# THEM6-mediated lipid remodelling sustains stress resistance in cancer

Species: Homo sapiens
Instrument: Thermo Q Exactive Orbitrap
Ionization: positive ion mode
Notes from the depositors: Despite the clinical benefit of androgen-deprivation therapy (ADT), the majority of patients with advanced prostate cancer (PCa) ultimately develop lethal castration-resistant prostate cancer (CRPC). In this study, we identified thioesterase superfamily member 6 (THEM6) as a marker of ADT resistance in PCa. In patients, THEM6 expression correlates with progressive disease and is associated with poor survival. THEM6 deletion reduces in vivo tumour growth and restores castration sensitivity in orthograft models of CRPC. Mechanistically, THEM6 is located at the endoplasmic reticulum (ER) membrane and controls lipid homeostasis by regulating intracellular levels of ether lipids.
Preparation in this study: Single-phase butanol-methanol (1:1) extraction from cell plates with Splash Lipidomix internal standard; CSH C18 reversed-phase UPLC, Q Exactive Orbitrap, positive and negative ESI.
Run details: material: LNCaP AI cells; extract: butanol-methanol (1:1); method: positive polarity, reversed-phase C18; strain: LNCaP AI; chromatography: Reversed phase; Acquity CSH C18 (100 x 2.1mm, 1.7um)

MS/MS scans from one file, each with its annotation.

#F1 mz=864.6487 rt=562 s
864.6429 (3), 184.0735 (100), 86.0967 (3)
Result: Likely formula C50H90NO8P ([M+H]+, ion C50H91NO8P+). Class: Glycerophospholipids. (p = 1.00).
Peaks:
m/z 184.0735 C5H15NO4P+
m/z 864.6429 precursor

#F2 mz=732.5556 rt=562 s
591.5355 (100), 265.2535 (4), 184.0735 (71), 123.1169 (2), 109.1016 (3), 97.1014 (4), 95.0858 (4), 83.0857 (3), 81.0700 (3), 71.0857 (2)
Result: Composition C40H79NO8P+; not identified further. (p = 1.00).
Peaks:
m/z 95.0858 C7H11+
m/z 184.0735 C5H15NO4P+
m/z 591.5355 C38H71O4+

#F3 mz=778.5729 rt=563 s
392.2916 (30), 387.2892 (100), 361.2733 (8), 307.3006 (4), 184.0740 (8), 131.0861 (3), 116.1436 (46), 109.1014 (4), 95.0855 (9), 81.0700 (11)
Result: C45H80NO7P, [M+H]+: PE O-40:6 or an isomer (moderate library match). Sum composition; the individual chains are not resolved.
Peaks:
m/z 95.0855 C7H11+
m/z 109.1014 C8H13+
m/z 131.0861 C10H11+
m/z 184.0740 C5H15NO4P+
m/z 307.3006 C21H39O+
m/z 361.2733 C23H37O3+
m/z 387.2892 C25H39O3+
m/z 392.2916 C20H43NO4P+

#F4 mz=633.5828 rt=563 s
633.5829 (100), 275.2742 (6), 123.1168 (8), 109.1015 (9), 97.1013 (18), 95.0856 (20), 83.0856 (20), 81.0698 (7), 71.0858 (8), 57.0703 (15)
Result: Best ion formula, uncertain: C41H77O4+. (p = 0.81).
Peaks:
m/z 57.0703 C4H9+
m/z 71.0858 C5H11+
m/z 81.0698 C6H9+
m/z 83.0856 C6H11+
m/z 95.0856 C7H11+
m/z 97.1013 C7H13+
m/z 109.1015 C8H13+
m/z 123.1168 C9H15+
m/z 275.2742 C20H35+
m/z 633.5829 precursor

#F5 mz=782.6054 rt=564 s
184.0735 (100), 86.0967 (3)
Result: Composition C43H86NNaO7P+; not identified further. Class: Glycerophospholipids. Another ion of the same compound would help confirm this. (p = 0.96)

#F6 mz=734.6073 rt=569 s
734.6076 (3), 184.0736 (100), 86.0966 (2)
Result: Likely formula C41H84NO7P ([M+H]+, ion C41H85NO7P+). Class: Glycerophospholipids. (p = 0.98).
Peaks:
m/z 184.0736 C5H15NO4P+
m/z 734.6076 precursor

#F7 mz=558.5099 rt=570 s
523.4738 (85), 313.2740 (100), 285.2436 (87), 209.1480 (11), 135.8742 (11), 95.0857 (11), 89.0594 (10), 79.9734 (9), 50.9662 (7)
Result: [M+NH4]+ of DG 14:0_16:0, C33H64O5 (rule-based lipid annotation).
Peaks:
m/z 95.0857 C7H11+
m/z 285.2436 C17H33O3+
m/z 313.2740 C19H37O3+
m/z 523.4738 C33H63O4+

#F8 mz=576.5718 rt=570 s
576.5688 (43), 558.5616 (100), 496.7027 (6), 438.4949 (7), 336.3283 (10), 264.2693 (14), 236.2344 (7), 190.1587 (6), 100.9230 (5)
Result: Composition C38H74NO2+; not identified further. (p = 0.99).
Peaks:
m/z 190.1587 C13H20N+
m/z 264.2693 C18H34N+
m/z 558.5616 C38H72NO+
m/z 576.5688 precursor

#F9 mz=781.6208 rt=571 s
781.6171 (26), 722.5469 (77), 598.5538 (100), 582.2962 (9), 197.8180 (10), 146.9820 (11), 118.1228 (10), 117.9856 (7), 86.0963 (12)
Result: Likely formula C43H87N2O6P ([M+Na]+, ion C43H87N2NaO6P+). (p = 0.94).
Peaks:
m/z 86.0963 C5H12N+
m/z 118.1228 C6H16NO+
m/z 146.9820 C2H5NaO4P+
m/z 598.5538 C38H73NNaO2+
m/z 722.5469 C40H78NNaO6P+
m/z 781.6171 precursor

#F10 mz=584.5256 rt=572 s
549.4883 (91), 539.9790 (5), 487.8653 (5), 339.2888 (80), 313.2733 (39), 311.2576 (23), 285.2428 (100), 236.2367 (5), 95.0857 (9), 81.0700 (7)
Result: Lipid: DG 32:1 (C35H66O5, [M+NH4]+).
Peaks:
m/z 81.0700 C6H9+
m/z 95.0857 C7H11+
m/z 236.2367 C16H30N+
m/z 285.2428 C17H33O3+
m/z 311.2576 C19H35O3+
m/z 313.2733 C19H37O3+
m/z 339.2888 C21H39O3+
m/z 549.4883 C35H65O4+

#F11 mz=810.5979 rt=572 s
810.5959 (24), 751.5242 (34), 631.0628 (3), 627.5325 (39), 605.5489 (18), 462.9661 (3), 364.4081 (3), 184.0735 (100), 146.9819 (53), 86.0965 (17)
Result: Composition C44H86NNaO8P+; not identified further. (p = 0.95).
Peaks:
m/z 86.0965 C5H12N+
m/z 146.9819 C2H5NaO4P+
m/z 627.5325 C39H72NaO4+
m/z 751.5242 C41H77NaO8P+
m/z 810.5959 precursor

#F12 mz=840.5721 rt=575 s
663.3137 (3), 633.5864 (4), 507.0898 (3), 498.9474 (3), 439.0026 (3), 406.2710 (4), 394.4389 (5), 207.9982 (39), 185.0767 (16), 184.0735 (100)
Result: Composition C44H84NNaO10P+; not identified further. Class: Glycerophospholipids. Another ion of the same compound would help confirm this. (p = 0.93).
Peaks:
m/z 207.9982 C3H8NNaO6P+

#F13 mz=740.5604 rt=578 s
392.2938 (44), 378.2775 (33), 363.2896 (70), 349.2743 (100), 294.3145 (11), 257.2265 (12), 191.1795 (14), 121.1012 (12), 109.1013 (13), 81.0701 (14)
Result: Best ion formula, uncertain: C42H79NO7P+.
Peaks:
m/z 81.0701 C6H9+
m/z 109.1013 C8H13+
m/z 121.1012 C9H13+
m/z 191.1795 C14H23+
m/z 257.2265 C19H29+
m/z 349.2743 C22H37O3+
m/z 363.2896 C23H39O3+
m/z 378.2775 C19H41NO4P+

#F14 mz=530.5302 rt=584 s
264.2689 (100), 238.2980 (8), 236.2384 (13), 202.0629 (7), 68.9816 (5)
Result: Composition C36H68NO+; not identified further. (p = 0.99).
Peaks:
m/z 236.2384 C16H30N+
m/z 264.2689 C18H34N+

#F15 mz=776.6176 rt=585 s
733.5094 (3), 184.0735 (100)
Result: [M+H]+ of PC 35:0, C43H86NO8P. (p = 1.00).
Peaks:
m/z 184.0735 C5H15NO4P+

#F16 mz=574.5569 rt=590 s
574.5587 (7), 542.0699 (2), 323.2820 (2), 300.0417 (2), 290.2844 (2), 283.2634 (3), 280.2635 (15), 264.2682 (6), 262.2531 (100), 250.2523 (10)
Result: Composition C38H72NO2+; not identified further. (p = 1.00).
Peaks:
m/z 250.2523 C17H32N+
m/z 262.2531 C18H32N+
m/z 264.2682 C18H34N+
m/z 280.2635 C18H34NO+
m/z 574.5587 precursor

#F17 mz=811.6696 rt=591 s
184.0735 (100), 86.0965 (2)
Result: [M+H]+ of SM 42:3;O2, C47H91N2O6P. (p = 0.99).
Peaks:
m/z 184.0735 C5H15NO4P+

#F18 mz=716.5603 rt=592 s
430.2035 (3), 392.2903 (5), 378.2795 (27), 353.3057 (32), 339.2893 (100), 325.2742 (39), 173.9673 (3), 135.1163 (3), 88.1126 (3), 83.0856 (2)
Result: Likely formula C40H78NO7P ([M+H]+, ion C40H79NO7P+). Class: Glycerophospholipids. (p = 1.00).
Peaks:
m/z 325.2742 C20H37O3+
m/z 339.2893 C21H39O3+
m/z 353.3057 C22H41O3+
m/z 378.2795 C26H36NO+

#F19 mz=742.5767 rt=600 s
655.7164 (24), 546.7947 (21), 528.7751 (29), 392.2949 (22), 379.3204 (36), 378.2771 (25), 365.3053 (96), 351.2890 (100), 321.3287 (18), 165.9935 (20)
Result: Composition C42H81NO7P+; not identified further. Class: Glycerophospholipids. (p = 0.94).
Peaks:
m/z 351.2890 C22H39O3+
m/z 365.3053 C23H41O3+
m/z 378.2771 C19H41NO4P+
m/z 379.3204 C24H43O3+
m/z 392.2949 C27H38NO+

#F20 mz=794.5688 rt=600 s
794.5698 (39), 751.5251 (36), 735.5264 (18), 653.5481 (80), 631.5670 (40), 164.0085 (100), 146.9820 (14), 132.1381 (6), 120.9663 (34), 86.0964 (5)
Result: Best ion formula, uncertain: C43H82NNaO8P+.
Peaks:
m/z 86.0964 C5H12N+
m/z 132.1381 C7H18NO+
m/z 146.9820 C2H5NaO4P+
m/z 164.0085 C2H8NNaO4P+
m/z 631.5670 C41H75O4+
m/z 653.5481 C41H74NaO4+
m/z 751.5251 C41H77NaO8P+
m/z 794.5698 precursor

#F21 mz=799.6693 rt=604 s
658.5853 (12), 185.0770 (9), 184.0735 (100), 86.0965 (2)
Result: [M+H]+ of SM 41:2;O2, C46H91N2O6P (rule-based lipid annotation). Only the total of carbons and double bonds is known.
Peaks:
m/z 184.0735 C5H15NO4P+

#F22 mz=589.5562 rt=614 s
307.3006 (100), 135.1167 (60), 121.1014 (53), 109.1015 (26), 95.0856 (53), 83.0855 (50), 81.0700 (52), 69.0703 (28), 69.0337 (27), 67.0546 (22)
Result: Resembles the [M+H]+ spectrum of DG 36:2 (m/z 621.5453); the precursor differs by -O2. So [M+H]+ of C39H72O3. Treat the relationship as a lead only.
Peaks:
m/z 67.0546 C5H7+
m/z 69.0703 C5H9+
m/z 81.0700 C6H9+
m/z 83.0855 C6H11+
m/z 95.0856 C7H11+
m/z 109.1015 C8H13+
m/z 121.1014 C9H13+
m/z 135.1167 C10H15+
m/z 307.3006 C21H39O+

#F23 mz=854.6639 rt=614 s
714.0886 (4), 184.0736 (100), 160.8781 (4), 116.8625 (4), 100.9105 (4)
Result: Composition C49H93NO8P+; not identified further. Class: Glycerophospholipids. (p = 0.90).
Peaks:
m/z 184.0736 C5H15NO4P+

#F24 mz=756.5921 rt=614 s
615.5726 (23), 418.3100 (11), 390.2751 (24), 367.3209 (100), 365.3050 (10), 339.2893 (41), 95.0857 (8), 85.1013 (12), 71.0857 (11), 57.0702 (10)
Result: [M+H]+ of PE O-38:3, C43H82NO7P. (p = 0.95).
Peaks:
m/z 57.0702 C4H9+
m/z 71.0857 C5H11+
m/z 85.1013 C6H13+
m/z 95.0857 C7H11+
m/z 339.2893 C21H39O3+
m/z 365.3050 C23H41O3+
m/z 367.3209 C23H43O3+
m/z 418.3100 C22H45NO4P+
m/z 615.5726 C41H75O3+

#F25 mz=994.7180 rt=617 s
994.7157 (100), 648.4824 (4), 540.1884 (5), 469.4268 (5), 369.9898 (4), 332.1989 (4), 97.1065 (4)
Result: [M+Na]+ of Hex2Cer 42:2;O2, C54H101NO13. Another ion of the same compound would help confirm this. (p = 0.93).
Peaks:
m/z 469.4268 C29H57O4+
m/z 994.7157 precursor

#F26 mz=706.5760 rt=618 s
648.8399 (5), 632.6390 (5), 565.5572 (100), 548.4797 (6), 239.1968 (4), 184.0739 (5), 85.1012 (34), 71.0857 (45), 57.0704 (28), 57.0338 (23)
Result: Composition C39H81NO7P+; not identified further. Class: Glycerophospholipids. (p = 0.97).
Peaks:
m/z 57.0338 C3H5O+
m/z 57.0704 C4H9+
m/z 71.0857 C5H11+
m/z 85.1012 C6H13+
m/z 184.0739 C5H15NO4P+
m/z 548.4797 C31H67NO4P+
m/z 565.5572 C37H73O3+

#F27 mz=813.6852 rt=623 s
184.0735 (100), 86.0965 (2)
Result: Likely formula C47H93N2O6P ([M+H]+, ion C47H94N2O6P+). Class: Sphingolipids. (p = 0.91).
Peaks:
m/z 184.0735 C5H15NO4P+

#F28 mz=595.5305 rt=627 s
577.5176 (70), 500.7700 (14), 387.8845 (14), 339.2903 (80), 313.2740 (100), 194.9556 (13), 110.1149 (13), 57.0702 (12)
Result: Best ion formula, uncertain: C37H71O5+.
Peaks:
m/z 57.0702 C4H9+
m/z 313.2740 C19H37O3+
m/z 339.2903 C21H39O3+
m/z 577.5176 C37H69O4+

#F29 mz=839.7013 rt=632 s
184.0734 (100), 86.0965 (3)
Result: [M+H]+ of SM 44:3;O2, C49H95N2O6P. (p = 0.91).
Peaks:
m/z 184.0734 C5H15NO4P+

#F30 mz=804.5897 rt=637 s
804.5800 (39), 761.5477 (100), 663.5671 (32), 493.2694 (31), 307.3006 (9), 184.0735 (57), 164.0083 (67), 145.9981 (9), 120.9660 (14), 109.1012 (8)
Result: Composition C45H84NNaO7P+; not identified further. Another ion of the same compound would help confirm this. (p = 0.96).
Peaks:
m/z 109.1012 C8H13+
m/z 145.9981 C2H6NNaO3P+
m/z 164.0083 C2H8NNaO4P+
m/z 307.3006 C21H39O+
m/z 493.2694 C25H43NaO6P+
m/z 663.5671 C43H76NaO3+
m/z 761.5477 C43H79NaO7P+
m/z 804.5800 precursor

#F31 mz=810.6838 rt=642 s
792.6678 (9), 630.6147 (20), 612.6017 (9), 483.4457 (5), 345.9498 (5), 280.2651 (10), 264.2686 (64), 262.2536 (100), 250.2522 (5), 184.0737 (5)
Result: Fragments are those of a hexosylceramide. Mass fits HexCer 42:2;O2, C48H91NO8, as [M+H]+. Sum composition; the individual chains are not resolved.
Peaks:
m/z 250.2522 C17H32N+
m/z 262.2536 C18H32N+
m/z 264.2686 C18H34N+

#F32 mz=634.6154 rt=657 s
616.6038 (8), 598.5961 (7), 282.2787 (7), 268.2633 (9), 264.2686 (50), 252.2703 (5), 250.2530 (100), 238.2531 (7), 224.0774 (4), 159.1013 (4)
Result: [M+H]+ of Cer 41:2;O2, C41H79NO3 (rule-based lipid annotation). Only the total of carbons and double bonds is known.
Peaks:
m/z 159.1013 C8H15O3+
m/z 238.2531 C16H32N+
m/z 250.2530 C17H32N+
m/z 264.2686 C18H34N+
m/z 268.2633 C17H34NO+
m/z 282.2787 C18H36NO+
m/z 616.6038 C41H78NO2+

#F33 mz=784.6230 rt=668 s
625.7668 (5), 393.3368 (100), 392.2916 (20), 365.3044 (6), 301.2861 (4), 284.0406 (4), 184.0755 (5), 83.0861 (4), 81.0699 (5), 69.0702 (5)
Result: Composition C45H87NO7P+; not identified further. (p = 1.00).
Peaks:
m/z 69.0702 C5H9+
m/z 81.0699 C6H9+
m/z 83.0861 C6H11+
m/z 184.0755 C12H10NO+
m/z 365.3044 C23H41O3+
m/z 392.2916 C20H43NO4P+
m/z 393.3368 C25H45O3+

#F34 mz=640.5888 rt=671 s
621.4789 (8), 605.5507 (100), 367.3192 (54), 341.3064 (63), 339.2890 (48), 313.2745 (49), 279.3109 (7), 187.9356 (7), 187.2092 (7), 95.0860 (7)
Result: [M+NH4]+ of DG 36:1, C39H74O5 (rule-based lipid annotation).
Peaks:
m/z 95.0860 C7H11+
m/z 313.2745 C19H37O3+
m/z 339.2890 C21H39O3+
m/z 341.3064 C21H41O3+
m/z 605.5507 C39H73O4+

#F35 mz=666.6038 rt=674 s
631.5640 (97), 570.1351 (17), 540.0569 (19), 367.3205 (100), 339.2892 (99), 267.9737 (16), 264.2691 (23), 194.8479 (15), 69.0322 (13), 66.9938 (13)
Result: Composition C41H80NO5+; not identified further. Class: Glycerolipids. (p = 1.00).
Peaks:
m/z 264.2691 C18H34N+
m/z 339.2892 C21H39O3+
m/z 367.3205 C23H43O3+

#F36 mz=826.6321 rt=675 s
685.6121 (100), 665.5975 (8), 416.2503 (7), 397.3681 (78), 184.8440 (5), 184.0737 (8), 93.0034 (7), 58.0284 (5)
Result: Composition C47H89NO8P+; not identified further. Class: Glycerophospholipids. (p = 0.99).
Peaks:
m/z 58.0284 C2H4NO+
m/z 184.0737 C5H15NO4P+
m/z 397.3681 C25H49O3+
m/z 685.6121 C45H81O4+

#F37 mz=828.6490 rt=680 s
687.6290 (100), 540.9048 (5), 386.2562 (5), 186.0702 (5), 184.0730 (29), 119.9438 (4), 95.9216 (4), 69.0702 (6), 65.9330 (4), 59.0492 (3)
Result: Composition C47H91NO8P+; not identified further. Class: Glycerophospholipids. (p = 0.99).
Peaks:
m/z 69.0702 C5H9+
m/z 184.0730 C5H15NO4P+
m/z 687.6290 C45H83O4+

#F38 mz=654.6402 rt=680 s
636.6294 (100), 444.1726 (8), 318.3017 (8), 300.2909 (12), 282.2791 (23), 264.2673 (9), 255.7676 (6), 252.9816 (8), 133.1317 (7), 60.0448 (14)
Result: Likely formula C41H83NO4 ([M+H]+, ion C41H84NO4+). Class: Sphingolipids. (p = 0.96).
Peaks:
m/z 60.0448 C2H6NO+
m/z 282.2791 C18H36NO+
m/z 300.2909 C18H38NO2+
m/z 318.3017 C18H40NO3+
m/z 636.6294 C41H82NO3+
